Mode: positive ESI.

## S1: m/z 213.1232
84.0452 35 C4H6NO+ (loss of C6H11NO2)
84.0815 214 C5H10N+ (loss of C5H7NO3)
123.0921 222 C7H11N2+ (loss of C3H6O3)
135.0921 50 C8H11N2+ (loss of C2H6O3)
166.0868 41 C9H12NO2+ (loss of CH5NO)
170.0452 173
177.1027 87 C10H13N2O+ (loss of 2 H2O)
195.1132 154 C10H15N2O2+ (loss of H2O)
196.0973 64 C10H14NO3+ (loss of NH3)
213.1237 999 precursor
Result: Ion formula C10H17N2O3+; adduct and structure open. Elutes at 3.0 min.

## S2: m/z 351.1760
72.0816 310 C4H10N+
130.0505 173 C5H8NO3+
130.0867 161 C6H12NO2+
150.0916 122 C9H12NO+
168.0661 106 C8H10NO3+ (loss of C6H17NO5)
189.1241 180 C8H17N2O3+ (loss of C6H10O5)
216.1239 164 C10H18NO4+ (loss of C4H9NO4)
267.1346 999 C13H19N2O4+ (loss of CH8O4)
297.1454 246 C14H21N2O5+ (loss of 3 H2O)
315.1568 308 C14H23N2O6+ (loss of 2 H2O)
Result: C14H27N2O8+; most likely C14H26N2O8 as [M+H]+. No structure assigned. Elutes at 3.0 min.

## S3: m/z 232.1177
86.0608 338 C4H8NO+ (loss of C6H10O4)
98.0607 160 C5H8NO+ (loss of C5H10O4)
113.0603 135 C6H9O2+ (loss of C4H9NO3)
144.0660 730 C6H10NO3+ (loss of C4H8O2)
154.0867 217 C8H12NO2+ (loss of C2H6O3)
186.0351 132
186.0765 218 C8H12NO4+ (loss of C2H6O)
186.1127 167 C9H16NO3+ (loss of CH2O2)
214.1079 999 C10H16NO4+ (loss of H2O)
232.1186 991 precursor
Result: Ion formula C10H18NO5+; adduct and structure open. Elutes at 3.0 min.

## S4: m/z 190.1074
84.0451 32
84.0815 61 C5H10N+ (loss of C3H6O4)
86.0607 33
102.0555 55 C4H8NO2+ (loss of C4H8O2)
121.0289 40
126.0918 397 C7H12NO+ (loss of CH2O2 + H2O)
144.1024 315 C7H14NO2+ (loss of CH2O2)
172.0197 29
172.0972 999 C8H14NO3+ (loss of H2O)
190.1077 103 precursor
Result: Ion formula C8H16NO4+; adduct and structure open. Class: Carboxylic acids and derivatives. Elutes at 3.0 min.

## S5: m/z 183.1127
69.0343 63 C4H5O+ (loss of C5H10N2O)
96.0451 52 C5H6NO+ (loss of C4H9NO)
97.9695 35
113.9643 103
123.0922 117 C7H11N2+ (loss of C2H4O2)
135.0921 94 C8H11N2+ (loss of CH4O2)
141.9591 66
165.1028 546 C9H13N2O+ (loss of H2O)
166.0868 42 C9H12NO2+ (loss of NH3)
183.1133 999 precursor
Result: C9H15N2O2+; most likely C9H14N2O2 as [M+H]+. No structure assigned. Elutes at 3.1 min.

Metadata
Source given for the study: cereal vinegar sediment (food)
Instrument: Q Exactive HF-X
Preparation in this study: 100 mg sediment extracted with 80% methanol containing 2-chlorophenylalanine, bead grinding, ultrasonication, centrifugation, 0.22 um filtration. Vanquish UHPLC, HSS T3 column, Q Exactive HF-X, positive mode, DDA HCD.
Method: positive mode, HSS T3, Q Exactive HF-X
Material: cereal vinegar sediment
Extract: 80% methanol
Project: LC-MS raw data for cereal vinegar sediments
